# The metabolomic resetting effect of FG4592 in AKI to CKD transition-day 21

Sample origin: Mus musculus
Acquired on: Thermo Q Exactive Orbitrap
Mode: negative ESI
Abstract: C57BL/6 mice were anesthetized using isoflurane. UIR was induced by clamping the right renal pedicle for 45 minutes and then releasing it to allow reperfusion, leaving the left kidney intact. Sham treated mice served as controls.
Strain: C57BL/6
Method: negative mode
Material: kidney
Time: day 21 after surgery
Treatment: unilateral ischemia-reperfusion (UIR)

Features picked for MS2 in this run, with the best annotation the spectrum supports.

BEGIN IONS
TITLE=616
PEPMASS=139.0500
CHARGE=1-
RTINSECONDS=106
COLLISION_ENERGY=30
66.0335 84 C4H4N- (C2H3NO2 lost)
78.9575 138
95.0125 22
95.0598 10
95.9331 26
96.0439 36
97.9931 11
111.0075 32
112.0391 999 C5H6NO2- (HCN lost)
113.0424 45
139.0502 23 C6H7N2O2- (precursor)
END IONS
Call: Ion formula C6H7N2O2-; adduct and structure open. Confidence 0.92.

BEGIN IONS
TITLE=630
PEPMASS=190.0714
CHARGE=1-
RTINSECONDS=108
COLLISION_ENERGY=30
58.0283 45 C2H4NO-
59.0123 11
71.0121 18
74.0232 60 C2H4NO2-
84.0439 25
87.0074 13
89.0229 48 C3H5O3-
102.0546 320 C4H8NO2- (C3H4O3 lost)
111.0073 26
112.9867 20
116.0163 12
120.0440 17
128.0343 39
128.0703 12
146.0448 999 C5H8NO4- (C2H4O lost)
147.0483 42
176.0108 58
190.0717 151 C7H12NO5- (precursor)
END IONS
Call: Ion formula C7H12NO5-; adduct and structure open. Likely class: Carboxylic acids and derivatives. Confidence 1.00.

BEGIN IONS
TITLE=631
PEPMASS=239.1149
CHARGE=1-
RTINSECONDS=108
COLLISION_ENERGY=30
58.0283 223 C2H4NO-
87.0549 110 C3H7N2O-
89.0228 11
151.0503 39 C7H7N2O2- (piece *C(Cc1cncn1C)C(=O)O)
166.0976 328 C8H12N3O- (C2H3NO2 lost)
167.1013 16
168.0769 999 C7H10N3O2- (C3H5NO lost)
169.0807 40
178.0979 14 C9H12N3O- (CH3NO2 lost)
195.1247 60 C9H15N4O- (CO2 lost)
239.1149 379 C10H15N4O3- (precursor)
END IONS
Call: C10H16N4O3, seen as [M-H]-. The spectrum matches Anserine, Cn1cncc1CC(N=C(O)CCN)C(=O)O (MSI level 2). (Organic acids and derivatives / Peptidomimetics)

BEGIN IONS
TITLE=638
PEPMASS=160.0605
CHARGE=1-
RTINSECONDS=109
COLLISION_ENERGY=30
59.0123 78 C2H3O2-
71.0123 72 C3H3O2- (C3H7NO2 lost)
72.0440 121 C3H6NO- (C3H4O3 lost)
73.0280 168 C3H5O2- (C3H5NO2 lost)
74.0229 23 C2H4NO2- (C4H6O2 lost)
85.0279 47 C4H5O2- (C2H5NO2 lost)
88.0389 483 C3H6NO2- (C3H4O2 lost)
89.0227 38 C3H5O3- (C3H5NO lost)
98.0231 31 C4H4NO2- (C2H6O2 lost)
98.0597 53 C5H8NO- (CH2O3 lost)
101.0230 66 C4H5O3- (C2H5NO lost)
113.0230 39 C5H5O3- (CH5NO lost)
115.0749 20
116.0162 179
116.0337 24 C4H6NO3- (C2H4O lost)
116.0704 280 C5H10NO2- (CO2 lost)
131.0337 40 C5H7O4- (CH3N lost)
160.0605 999 C6H10NO4- (precursor)
END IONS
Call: Ion formula C6H10NO4-; adduct and structure open. Likely class: Carboxylic acids and derivatives. Confidence 1.00.

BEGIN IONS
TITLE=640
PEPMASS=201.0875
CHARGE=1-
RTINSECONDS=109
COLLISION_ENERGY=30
58.0283 206 C2H4NO-
74.0233 84 C2H4NO2-
88.0389 999 C3H6NO2-
98.0232 86 C4H4NO2-
112.0392 131 C5H6NO2- (C3H7NO2 lost)
115.0863 485 C5H11N2O- (C3H2O3 lost)
116.0705 114 C5H10NO2- (C3H3NO2 lost)
128.0703 81 C6H10NO2- (C2H3NO2 lost)
132.0111 83
140.0704 120 C7H10NO2- (CH3NO2 lost)
141.0657 234 C6H9N2O2- (C2H4O2 lost)
156.0656 141 C7H10NO3- (CH3NO lost)
156.1023 116
157.0966 160 C7H13N2O2- (CO2 lost)
158.0811 148 C7H12NO3- (HNCO lost)
159.0765 242 C6H11N2O3- (C2H2O lost)
183.0765 82 C8H11N2O3- (H2O lost)
201.0875 523 C8H13N2O4- (precursor)
END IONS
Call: Ion formula C8H13N2O4-; adduct and structure open. Likely class: Carboxylic acids and derivatives. Confidence 1.00.

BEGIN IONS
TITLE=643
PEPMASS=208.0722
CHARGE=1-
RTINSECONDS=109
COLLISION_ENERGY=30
59.0121 201
66.0333 77 C4H4N-
67.0283 227 C3H3N2-
70.0284 322 C3H4NO-
73.0277 114 C3H5O2-
81.0442 556 C4H5N2-
84.0437 186 C4H6NO-
89.0224 63
108.0553 438 C5H6N3-
112.9864 88
120.0548 54 C6H6N3- (C3H4O3 lost)
136.0868 764 C7H10N3- (C2O3 lost)
142.9974 799
146.0714 228 C8H8N3- (CH2O3 lost)
161.0443 284
164.0819 999 C8H10N3O- (CO2 lost)
173.0084 195
208.0720 240 C9H10N3O3- (precursor)
END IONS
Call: C9H10N3O3-; most likely C9H11N3O3 as [M-H]-. No structure assigned. Likely class: Carboxylic acids and derivatives. Confidence 0.92.
Structure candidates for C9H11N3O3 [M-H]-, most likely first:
- O=CC=CNC(Cc1cnc[nH]1)C(=O)O (in silico) 0.14
- something else 0.86

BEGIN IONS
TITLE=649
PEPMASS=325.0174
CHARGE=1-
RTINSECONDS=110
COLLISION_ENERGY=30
64.9508 91 HS2-
74.0055 999 C2H4NS-
86.0232 277 C3H4NO2-
99.0076 30
99.9848 32
100.0391 50 C4H6NO2-
104.0336 45 C3H6NO3-
112.9863 144 C4HO4-
128.0341 476 C5H6NO3-
132.0119 173 C4H6NO2S-
145.0969 31
146.0811 39
151.9836 383
160.0063 216 C5H6NO3S-
172.0239 52
173.0085 50
173.9855 100 C5H4NO4S-
206.0123 519 C6H8NO5S-
END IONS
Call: C9H13N2O7S2-; most likely C9H14N2O7S2 as [M-H]-. No structure assigned. Likely class: Carboxylic acids and derivatives. Confidence 0.99.
Structure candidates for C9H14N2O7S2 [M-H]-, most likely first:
- COC(=O)C(=O)NC(CSSCC(N)C(=O)O)C(=O)O (in silico) 0.13
- COC(=O)C(CSSCC(N)C(=O)O)NC(=O)C(=O)O (in silico) 0.03
- something else 0.84

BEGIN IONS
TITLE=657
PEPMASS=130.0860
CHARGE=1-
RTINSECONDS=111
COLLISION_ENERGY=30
57.0329 44 C3H5O- (C3H7NO lost)
59.0124 59 C2H3O2- (C4H9N lost)
71.0123 73 C3H3O2- (C3H9N lost)
73.0280 140 C3H5O2- (C3H7N lost)
74.0231 45 C2H4NO2- (C4H8 lost)
75.0073 63
85.0280 122 C4H5O2- (C2H7N lost)
86.0596 73 C4H8NO- (C2H4O lost)
87.0437 110 C4H7O2- (C2H5N lost)
88.0389 646 C3H6NO2- (C3H6 lost)
101.0231 66
102.9873 36
112.0390 51
113.0231 59
113.0345 52
114.0182 36
128.0344 62
130.0861 999 C6H12NO2- (precursor)
END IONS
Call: C6H12NO2-; most likely C6H13NO2 as [M-H]-. No structure assigned. Confidence 0.96.
Structure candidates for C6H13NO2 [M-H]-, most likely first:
- Leucine, CC(C)CC(N)C(=O)O 0.11
- 2-(propan-2-ylamino)propanoic acid, CC(C)NC(C)C(=O)O 0.06
- Isoleucine, CCC(C)C(N)C(=O)O 0.04
- something else 0.79

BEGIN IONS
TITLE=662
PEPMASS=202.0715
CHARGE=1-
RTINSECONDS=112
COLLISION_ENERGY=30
58.0283 198 C2H4NO-
59.0122 220 C2H3O2-
74.0233 168 C2H4NO2-
83.0124 135 C4H3O2-
85.0277 182 C4H5O2-
88.0390 502 C3H6NO2-
100.0388 258 C4H6NO2-
110.0595 126 C6H8NO- (C2H4O4 lost)
112.0395 130 C5H6NO2- (C3H6O3 lost)
116.0707 906 C5H10NO2- (C3H2O3 lost)
128.0703 253 C6H10NO2- (C2H2O3 lost)
130.0863 505 C6H12NO2- (C2O3 lost)
132.0806 132
140.0702 999 C7H10NO2- (CH2O3 lost)
158.0809 851 C7H12NO3- (CO2 lost)
173.0925 165
185.0929 977
202.0723 619 C8H12NO5- (precursor)
END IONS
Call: Ion formula C8H12NO5-; adduct and structure open. Confidence 1.00.

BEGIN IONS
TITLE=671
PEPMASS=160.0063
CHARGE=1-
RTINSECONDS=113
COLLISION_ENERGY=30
59.0123 87 C2H3O2-
71.0123 87 C3H3O2- (C2H3NOS lost)
72.0439 38
73.0280 198 C3H5O2- (C2HNOS lost)
74.0232 35
85.0280 60 C4H5O2- (CHNOS lost)
89.0229 39
101.0230 63 C4H5O3- (CHNS lost)
102.9872 70
103.0499 32
113.0232 61 C5H5O3- (HNS lost)
116.0163 999 C4H6NOS- (CO2 lost)
128.0342 652 C5H6NO3- (S lost)
130.9825 257
131.0338 50
131.9833 90
132.9795 69
160.0064 197 C5H6NO3S- (precursor)
END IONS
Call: Ion formula C5H6NO3S-; adduct and structure open. Another ion of the same compound would help confirm this. Confidence 0.90.

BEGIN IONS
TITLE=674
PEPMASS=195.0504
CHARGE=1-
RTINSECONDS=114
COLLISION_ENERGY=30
59.0122 70 C2H3O2-
71.0122 32
75.0073 947 C2H3O3-
87.0069 103 C3H3O3-
89.0051 287
89.0226 55 C3H5O3-
99.0072 55 C4H3O3- (C2H8O4 lost)
108.0440 35
124.0061 94
128.0340 31
129.0180 337 C5H5O4- (CH6O3 lost)
151.0862 25
165.1921 27
176.8942 194
177.0219 162
177.0398 93 C6H9O6- (H2O lost)
177.8947 36
195.0506 999 C6H11O7- (precursor)
END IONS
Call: Ion formula C6H11O7-; adduct and structure open. Likely class: Organooxygen compounds. Confidence 1.00.

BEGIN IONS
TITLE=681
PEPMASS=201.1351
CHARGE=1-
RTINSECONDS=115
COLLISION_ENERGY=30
58.0278 17
100.0385 16
112.0861 25
114.0547 313 C5H8NO2- (C3H9N3 lost)
131.0811 18
140.0706 26
156.0768 999 C6H10N3O2- (C2H7N lost)
157.0809 41
158.0817 31
201.1359 387 C8H17N4O2- (precursor)
END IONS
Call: C8H17N4O2-; most likely C8H18N4O2 as [M-H]-. No structure assigned. Confidence 0.99.
Structure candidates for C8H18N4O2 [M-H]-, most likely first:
- N,N-dimethylarginine, [H]N=C(NCCCC(N)C(=O)O)N(C)C 0.14
- something else 0.86

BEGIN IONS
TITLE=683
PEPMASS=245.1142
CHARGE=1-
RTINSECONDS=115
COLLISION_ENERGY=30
58.0283 259 C2H4NO-
61.9866 50
96.9679 62
100.0384 72 C4H6NO2-
119.0328 39
124.0755 82 C7H10NO-
128.0338 65 C5H6NO3-
128.0704 65
141.1019 59 C7H13N2O-
159.1124 66 C7H15N2O2- (C3H2O3 lost)
181.0966 73
183.1133 185 C9H15N2O2- (CH2O3 lost)
185.0923 160 C8H13N2O3- (C2H4O2 lost)
199.1086 38
201.1254 40
203.1033 999 C8H15N2O4- (C2H2O lost)
227.1026 248 C10H15N2O4- (H2O lost)
245.1149 945
END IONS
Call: Level 3: related to the [M-H]- ion of Aceglutamide, CC(=O)NC(CCC(N)=O)C(=O)O, with +C3H6O (+58.0419 Da). So [M-H]- of C10H18N2O5. The formula is firmer than the structure.

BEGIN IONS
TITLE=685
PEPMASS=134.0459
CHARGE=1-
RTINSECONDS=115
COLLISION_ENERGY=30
65.0129 20
71.0124 117
72.9916 31
75.0074 60
79.9558 13
89.0228 11
91.0289 9
92.0240 915 C4H2N3- (CH2N2 lost)
99.9242 34
107.0349 90 C4H3N4- (HCN lost)
115.0023 305
116.0056 20
134.0460 999 C5H4N5- (precursor)
END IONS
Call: Ion formula C5H4N5-; adduct and structure open. Confidence 1.00.

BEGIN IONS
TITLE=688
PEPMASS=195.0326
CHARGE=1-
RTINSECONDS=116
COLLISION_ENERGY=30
59.0121 42 C2H3O2-
71.0119 29
72.9913 41 C2HO3-
75.0072 999 C2H3O3-
80.9635 56 HO3S-
87.0073 195 C3H3O3-
89.0050 291 C3H5OS-
89.0225 104 C3H5O3-
99.0069 119 C4H3O3- (C2H8O2S lost)
120.0110 29
124.0059 144
128.0338 44
129.0180 424 C5H5O4- (CH6OS lost)
130.9903 30
176.8945 289
177.0216 172 C6H9O4S- (H2O lost)
177.0392 98
195.0326 570 C6H11O5S- (precursor)
END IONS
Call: C6H11O5S-; most likely C6H12O5S as [M-H]-. No structure assigned. Confidence 0.94.
Structure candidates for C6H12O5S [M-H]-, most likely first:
- CSCC(O)C(O)C(O)C(=O)O (in silico) 0.17
- 6-methylsulfanyloxane-2,3,4,5-tetrol, CSC1OC(O)C(O)C(O)C1O 0.04
- S-methyl (2R,3R,4R)-2,3,4,5-tetrahydroxypentanethioate, CSC(=O)C(O)C(O)C(O)CO 0.04
- something else 0.75

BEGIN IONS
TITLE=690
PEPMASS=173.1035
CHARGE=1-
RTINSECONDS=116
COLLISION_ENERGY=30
58.0281 58
71.0125 115 C3H3O2-
74.0233 956 C2H4NO2- (C4H9N3 lost)
85.0278 47 C4H5O2- (C2H8N4 lost)
86.0597 67 C4H8NO- (C2H5N3O lost)
99.0070 57
100.0754 86 C5H10NO- (CH3N3O lost)
111.0438 33
111.0800 67
112.0753 57
128.0704 124
130.0862 71
131.0814 999 C5H11N2O2- (CH2N2 lost)
142.9974 82
154.9462 216
155.9452 21
156.0764 34
173.1036 111 C6H13N4O2- (precursor)
END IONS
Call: C6H13N4O2-; most likely C6H14N4O2 as [M-H]-. No structure assigned. Likely class: Carboxylic acids and derivatives. Confidence 0.99.
Structure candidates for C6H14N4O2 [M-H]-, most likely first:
- Arginine, NC(N)=NCCCC(N)C(=O)O 0.38
- 2-[3-(diaminomethylideneamino)propylamino]acetic acid, NC(N)=NCCCNCC(=O)O 0.18
- 2-amino-4-[carbamimidoyl(methyl)amino]butanoic acid, CN(CCC(N)C(=O)O)C(=N)N 0.05
- 2-[1-(diaminomethylideneamino)propylamino]acetic acid, CCC(N=C(N)N)NCC(=O)O 0.03
- something else 0.36

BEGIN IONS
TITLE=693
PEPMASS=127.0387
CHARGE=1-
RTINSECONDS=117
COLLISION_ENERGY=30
82.0282 35
83.0487 999 C5H7O- (CO2 lost)
84.0438 13
84.0518 36
85.0278 10
99.0435 43 C5H7O2- (CO lost)
127.0388 82 C6H7O3- (precursor)
END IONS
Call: Ion formula C6H7O3-; adduct and structure open. Confidence 1.00.

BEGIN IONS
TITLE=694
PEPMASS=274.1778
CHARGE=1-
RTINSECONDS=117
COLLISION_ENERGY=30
71.0121 12
72.9913 12
89.0229 197 C3H5O3-
108.0112 15
115.0014 18
116.9272 18
138.1688 16
145.0971 999 C6H13N2O2-
146.1008 22
169.1319 13
186.1606 75 C9H20N3O- (C3H4O3 lost)
230.1511 879 C10H20N3O3- (C2H4O lost)
231.1538 28
256.1678 53
274.1789 144
END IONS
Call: C12H24N3O4-; most likely C12H25N3O4 as [M-H]-. No structure assigned. Likely class: Carboxylic acids and derivatives. Confidence 0.96.

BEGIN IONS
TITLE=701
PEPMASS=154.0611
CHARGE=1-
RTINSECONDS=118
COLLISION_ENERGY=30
67.0284 14 C3H3N2- (C3H5NO2 lost)
72.0073 23 C2H2NO2- (C4H6N2 lost)
81.0441 14 C4H5N2- (C2H3NO2 lost)
82.0284 13
93.0444 232 C5H5N2- (CH3NO2 lost)
96.0076 21
108.0557 18 C5H6N3- (CH2O2 lost)
109.0280 49
109.0393 41 C5H5N2O- (CH3NO lost)
110.0235 16
110.0599 19
110.0710 107 C5H8N3- (CO2 lost)
111.0188 79
112.0390 13
124.0390 49
136.0503 23 C6H6N3O- (H2O lost)
137.0345 254 C6H5N2O2- (NH3 lost)
154.0611 999 C6H8N3O2- (precursor)
END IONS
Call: C6H9N3O2, [M-H]-: histidine or an isomer (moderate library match). NC(Cc1c[nH]cn1)C(=O)O

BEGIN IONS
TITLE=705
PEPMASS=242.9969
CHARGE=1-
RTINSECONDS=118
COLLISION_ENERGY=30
61.9867 10
96.9584 36
110.0234 70
119.0489 141 C8H7O-
153.0295 17
163.0392 999 C9H7O3- (SO3 lost)
164.0425 63
199.0064 10
200.0563 37
242.9976 50
END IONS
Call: C9H7O6S-; most likely C9H8O6S as [M-H]-. No structure assigned. Likely class: Cinnamic acids and derivatives. Confidence 0.99.
